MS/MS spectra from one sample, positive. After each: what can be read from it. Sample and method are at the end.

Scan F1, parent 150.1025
68.0496:3[C4H6N+ (C4H6N2 lost)] 86.0601:5 91.0542:16[C7H7+ (CH5N3 lost)] 108.0812:2[C7H10N+ (CH2N2 lost)] 109.0758:26[C6H9N2+ (C2H3N lost)] 110.0598:6 110.0841:18 112.9377:2 121.1634:2 123.0917:4[C7H11N2+ (HCN lost)] 133.0760:26[C8H9N2+ (NH3 lost)] 150.1024:100[C8H12N3+ precursor]
Which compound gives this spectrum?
Composition C8H12N3+; not identified further. Estimated probability 0.99. Eluted at 5.5 min.

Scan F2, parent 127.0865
58.0655:9[C3H8N+ (C3H3NO lost)] 59.0608:62[C2H7N2+ (C4H4O lost)] 68.0497:13[C4H6N+ (C2H5NO lost)] 69.0338:38[C4H5O+ (C2H6N2 lost)] 82.0651:8[C5H8N+ (CH3NO lost)] 84.0808:26[C5H10N+ (HNCO lost)] 85.0761:77[C4H9N2+ (C2H2O lost)] 86.0602:26[C4H8NO+ (C2H3N lost)] 86.0966:8 127.0865:100[C6H11N2O+ precursor]
Best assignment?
Composition C6H11N2O+; not identified further. Estimated probability 1.00. Eluted at 5.6 min.

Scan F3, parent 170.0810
67.0545:6[C5H7+] 70.0654:16[C4H8N+] 72.0446:8[C3H6NO+ (C5H6O2 lost)] 81.0701:13[C6H9+ (C2H3NO3 lost)] 82.0653:6[C5H8N+ (C3H4O3 lost)] 84.0445:8[C4H6NO+ (C4H6O2 lost)] 89.0709:8 95.0127:100[C5H3O2+ (C3H9NO lost)] 96.0807:7[C6H10N+ (C2H2O3 lost)] 97.0649:7[C6H9O+ (C2H3NO2 lost)] 98.0600:18[C5H8NO+ (C3H4O2 lost)] 100.0756:32[C5H10NO+ (C3H2O2 lost)] 107.0855:7 109.0761:7 109.1012:6 110.0602:12[C6H8NO+ (C2H4O2 lost)] 111.0440:20[C6H7O2+ (C2H5NO lost)] 114.0662:7 119.0300:9 123.0807:9 123.1167:8 124.0393:35[C6H6NO2+ (C2H6O lost)] 124.0756:19[C7H10NO+ (CH2O2 lost)] 124.0867:9 125.0597:8[C7H9O2+ (CH3NO lost)] 125.0698:9 126.0549:7[C6H8NO2+ (C2H4O lost)] 128.0705:12[C6H10NO2+ (C2H2O lost)] 141.0250:6 142.0862:17[C7H12NO2+ (CO lost)] 142.1226:11 146.9815:7 147.0253:15 151.0866:11 152.0706:26[C8H10NO2+ (H2O lost)] 170.0807:47[C8H12NO3+ precursor]
What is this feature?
Composition C8H12NO3+; not identified further. Estimated probability 0.99. Eluted at 6.9 min.

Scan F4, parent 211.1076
68.0497:1[C4H6N+] 70.0654:21[C4H8N+] 86.0601:16[C4H8NO+] 98.0600:6[C5H8NO+] 113.9636:1 114.0549:6[C5H8NO2+ (C5H7NO lost)] 119.9573:2 129.9343:1 137.9676:1 147.0249:1 147.9448:3 150.9354:3 164.0816:1 165.1021:1 168.9462:7 194.0922:2 211.1077:100[C10H15N2O3+ precursor]
What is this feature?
Ion C10H15N2O3+, likely [M+H]+ of C10H14N2O3; structure open. Likely class: Carboxylic acids and derivatives. Estimated probability 0.96. Eluted at 6.1 min.
Structure candidates for C10H14N2O3 [M+H]+, most likely first: Cyclic-Pro-hyp, O=C1C2CC(O)CN2C(=O)C2CCCN12, p=38%; other, p=62%

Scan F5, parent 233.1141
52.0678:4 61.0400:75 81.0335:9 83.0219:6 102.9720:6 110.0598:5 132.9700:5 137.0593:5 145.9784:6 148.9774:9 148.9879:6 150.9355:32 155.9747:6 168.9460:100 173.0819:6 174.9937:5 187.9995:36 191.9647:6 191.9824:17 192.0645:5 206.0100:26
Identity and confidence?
Not annotated. Eluted at 6.9 min.

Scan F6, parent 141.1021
55.0547:10[C4H7+ (C3H6N2O lost)] 56.0499:5[C3H6N+ (C4H7NO lost)] 58.0656:26[C3H8N+ (C4H5NO lost)] 59.0608:56[C2H7N2+ (C5H6O lost)] 60.0447:6[C2H6NO+ (C5H7N lost)] 68.0497:5[C4H6N+ (C3H7NO lost)] 69.0448:4 70.0655:19[C4H8N+ (C3H5NO lost)] 72.0811:5[C4H10N+ (C3H3NO lost)] 73.0763:3 82.0652:32[C5H8N+ (C2H5NO lost)] 83.0492:18[C5H7O+ (C2H6N2 lost)] 83.0601:3 85.0761:3 95.0604:70[C5H7N2+ (C2H6O lost)] 96.0809:24[C6H10N+ (CH3NO lost)] 97.0759:3 98.0712:29 98.0964:11[C6H12N+ (HNCO lost)] 99.0552:18[C4H7N2O+ (C3H6 lost)] 99.0916:93[C5H11N2+ (C2H2O lost)] 100.0505:12 100.0757:18[C5H10NO+ (C2H3N lost)] 100.0951:3 100.1122:4 101.0711:11[C4H9N2O+ (C3H4 lost)] 112.0757:3 112.0871:6 113.9634:4 116.9714:6 118.9669:4 122.0710:18 123.0553:12 124.0757:19[C7H10NO+ (NH3 lost)] 124.1120:4 141.1022:100[C7H13N2O+ precursor]
What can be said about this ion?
Composition C7H13N2O+; not identified further. Estimated probability 0.99. Eluted at 5.7 min.

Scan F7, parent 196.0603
55.9348:2 61.0401:2 70.0653:5 74.9531:1 81.0337:1 86.0601:2 89.0598:1 90.9476:11 90.9714:4 98.0599:2 98.9865:3 104.9507:3 108.9581:3 113.9635:5 116.9971:5 119.9508:1 121.0284:100[C7H5O2+ (C2H5NO2 lost)] 122.0316:4 131.9510:2 131.9741:2 134.9614:4 135.0076:7 136.0757:2 137.0711:2 145.9780:1 149.9617:3 150.0914:2 152.9729:3 154.9710:2 168.1135:2 170.9845:2 172.9790:2 177.0297:3 177.9670:16 178.0860:2 191.9830:3
Annotation?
Composition C9H10NO4+; not identified further. Estimated probability 1.00. Eluted at 7.0 min.

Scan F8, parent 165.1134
68.0498:4[C4H6N+ (C4H7N3 lost)] 83.0604:62[C4H7N2+ (C4H6N2 lost)] 95.0602:3 107.0603:4[C6H7N2+ (C2H6N2 lost)] 110.0155:2 120.0807:16 122.0712:92[C6H8N3+ (C2H5N lost)] 123.0916:16[C7H11N2+ (CH2N2 lost)] 124.0868:86[C6H10N3+ (C2H3N lost)] 125.0715:4 125.0821:30[C5H9N4+ (C3H4 lost)] 130.0521:3 138.1029:4 147.0916:14 148.0866:61[C8H10N3+ (NH3 lost)] 165.1136:100[C8H13N4+ precursor]
Identity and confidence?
Composition C8H13N4+; not identified further. Estimated probability 1.00. Eluted at 5.6 min.

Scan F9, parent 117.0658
56.0499:100[C3H6N+ (CH3NO2 lost)] 58.0655:6[C3H8N+ (CHNO2 lost)] 60.0448:8[C2H6NO+ (C2H3NO lost)] 70.0654:60 72.0810:91 76.0395:16[C2H6NO2+ (C2H3N lost)] 85.0396:71[C3H5N2O+ (CH4O lost)] 98.0965:13 117.0657:47[C4H9N2O2+ precursor]
Best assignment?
Ion C4H9N2O2+, likely [M+H]+ of C4H8N2O2; structure open. Estimated probability 0.96. Eluted at 5.5 min.

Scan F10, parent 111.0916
55.0547:1[C4H7+ (C2H4N2 lost)] 56.0500:1 69.0450:2[C3H5N2+ (C3H6 lost)] 70.0654:15[C4H8N+ (C2H3N lost)] 83.0492:2 83.0605:1[C4H7N2+ (C2H4 lost)] 88.0042:1 97.0096:1 111.0916:100[C6H11N2+ precursor]
Identity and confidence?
Composition C6H11N2+; not identified further. Estimated probability 1.00. Eluted at 5.6 min.

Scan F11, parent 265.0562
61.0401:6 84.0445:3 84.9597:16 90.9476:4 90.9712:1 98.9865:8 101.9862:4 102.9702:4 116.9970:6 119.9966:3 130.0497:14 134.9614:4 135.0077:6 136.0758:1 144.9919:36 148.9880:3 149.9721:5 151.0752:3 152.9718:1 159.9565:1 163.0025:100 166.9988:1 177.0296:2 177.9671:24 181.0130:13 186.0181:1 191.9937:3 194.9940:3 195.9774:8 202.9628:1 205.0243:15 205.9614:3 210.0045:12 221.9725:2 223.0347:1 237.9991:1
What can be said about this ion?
Unassigned. Eluted at 6.8 min.

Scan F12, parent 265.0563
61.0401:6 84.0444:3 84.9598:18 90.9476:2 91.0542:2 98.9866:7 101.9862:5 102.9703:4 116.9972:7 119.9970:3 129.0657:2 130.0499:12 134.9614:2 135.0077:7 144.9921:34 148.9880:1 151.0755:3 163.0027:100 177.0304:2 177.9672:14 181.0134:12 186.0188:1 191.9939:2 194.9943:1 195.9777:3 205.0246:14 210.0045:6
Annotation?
Not annotated. Eluted at 7.2 min.

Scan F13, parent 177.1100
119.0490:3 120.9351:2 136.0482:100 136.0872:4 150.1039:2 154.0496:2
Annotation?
No confident match or formula. Eluted at 5.7 min.

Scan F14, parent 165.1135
59.0608:11[C2H7N2+] 66.0341:4[C4H4N+ (C4H9N3 lost)] 67.0293:2 80.9479:3 82.0652:2 83.0605:70[C4H7N2+ (C4H6N2 lost)] 84.0444:1 84.0637:2 97.0761:1 107.0603:35[C6H7N2+ (C2H6N2 lost)] 109.0761:1 120.0807:7 121.0758:2 122.0709:1 123.0553:1 123.0793:1 123.0916:7[C7H11N2+ (CH2N2 lost)] 124.0869:75[C6H10N3+ (C2H3N lost)] 125.0711:8 125.0821:35[C5H9N4+ (C3H4 lost)] 138.1027:1 142.9669:14 147.0916:4 148.0868:84[C8H10N3+ (NH3 lost)] 149.0708:5 149.0822:8[C7H9N4+ (CH4 lost)] 149.0908:2 165.1136:100[C8H13N4+ precursor]
What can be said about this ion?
Composition C8H13N4+; not identified further. Estimated probability 1.00. Eluted at 5.9 min.

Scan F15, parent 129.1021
56.0500:54[C3H6N+ (C3H7NO lost)] 57.0702:4[C4H9+ (C2H4N2O lost)] 59.0608:15[C2H7N2+ (C4H6O lost)] 61.0414:2 70.0654:48[C4H8N+ (C2H5NO lost)] 71.0495:6[C4H7O+ (C2H6N2 lost)] 71.0689:3 74.0968:4[C4H12N+ (C2HNO lost)] 84.0444:4 84.0808:37[C5H10N+ (CH3NO lost)] 85.0647:2 87.0917:100[C4H11N2+ (C2H2O lost)] 88.0758:17[C4H10NO+ (C2H3N lost)] 112.0755:33[C6H10NO+ (NH3 lost)] 120.9397:2 129.1022:14[C6H13N2O+ precursor]
What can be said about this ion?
Composition C6H13N2O+; not identified further. Estimated probability 1.00. Eluted at 5.5 min.

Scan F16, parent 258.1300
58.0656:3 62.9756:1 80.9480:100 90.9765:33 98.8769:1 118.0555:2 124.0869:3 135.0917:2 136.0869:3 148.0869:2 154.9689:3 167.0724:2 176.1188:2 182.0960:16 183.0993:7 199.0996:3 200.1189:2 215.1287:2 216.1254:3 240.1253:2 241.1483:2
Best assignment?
Unassigned. Eluted at 5.8 min.

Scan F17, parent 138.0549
55.0183:9[C3H3O+ (C4H5NO lost)] 55.0547:12[C4H7+ (C3HNO2 lost)] 55.9349:26 56.9652:19 57.0339:6[C3H5O+ (C4H3NO lost)] 61.0401:11 65.0059:6 65.0390:10[C5H5+ (C2H3NO2 lost)] 67.0545:35[C5H7+ (C2HNO2 lost)] 72.9374:8 79.0544:12[C6H7+ (CHNO2 lost)] 80.0496:8[C5H6N+ (C2H2O2 lost)] 81.0701:14 82.0653:48[C5H8N+ (C2O2 lost)] 83.0492:47[C5H7O+ (C2HNO lost)] 88.9684:7 91.0540:9 93.0699:14 94.0651:10[C6H8N+ (CO2 lost)] 95.0491:43[C6H7O+ (HNCO lost)] 96.0442:14[C5H6NO+ (C2H2O lost)] 96.0808:6 109.0648:13 109.0762:10 110.0600:100[C6H8NO+ (CO lost)] 110.0963:6 111.0553:10 114.9714:8 120.0448:12[C7H6NO+ (H2O lost)] 121.0285:68[C7H5O2+ (NH3 lost)] 121.0396:55 121.0648:10 121.0759:11 122.0599:26 128.9507:34 138.0548:69[C7H8NO2+ precursor]
What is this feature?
Composition C7H8NO2+; not identified further. Estimated probability 0.98. Eluted at 7.1 min.

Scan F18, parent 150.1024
56.0496:1 58.0655:4[C3H8N+ (C5H4N2 lost)] 67.0292:1 68.0498:6[C4H6N+ (C4H6N2 lost)] 69.0450:2[C3H5N2+ (C5H7N lost)] 70.0655:1 82.0651:1[C5H8N+ (C3H4N2 lost)] 83.0603:3[C4H7N2+ (C4H5N lost)] 86.0601:10 91.0542:17[C7H7+ (CH5N3 lost)] 92.0495:1 94.0650:1 95.0603:1 103.0867:1 107.0603:1[C6H7N2+ (C2H5N lost)] 108.0555:1[C5H6N3+ (C3H6 lost)] 108.0805:2[C7H10N+ (CH2N2 lost)] 109.0760:26[C6H9N2+ (C2H3N lost)] 110.0601:8 110.0838:18 111.8540:1 113.0008:1 123.0555:1 123.0914:6[C7H11N2+ (HCN lost)] 126.0547:1 127.0501:1 132.0805:1 133.0759:23[C8H9N2+ (NH3 lost)] 134.0709:5[C7H8N3+ (CH4 lost)] 150.1024:100[C8H12N3+ precursor]
Identity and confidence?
Composition C8H12N3+; not identified further. Estimated probability 0.99. Eluted at 5.7 min.

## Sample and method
Mass spectrometer: Q Exactive
Sample: method: C18 RP-UHPLC positive mode, Q Exactive; run type: blank
Project: SEED Grants - - Urine
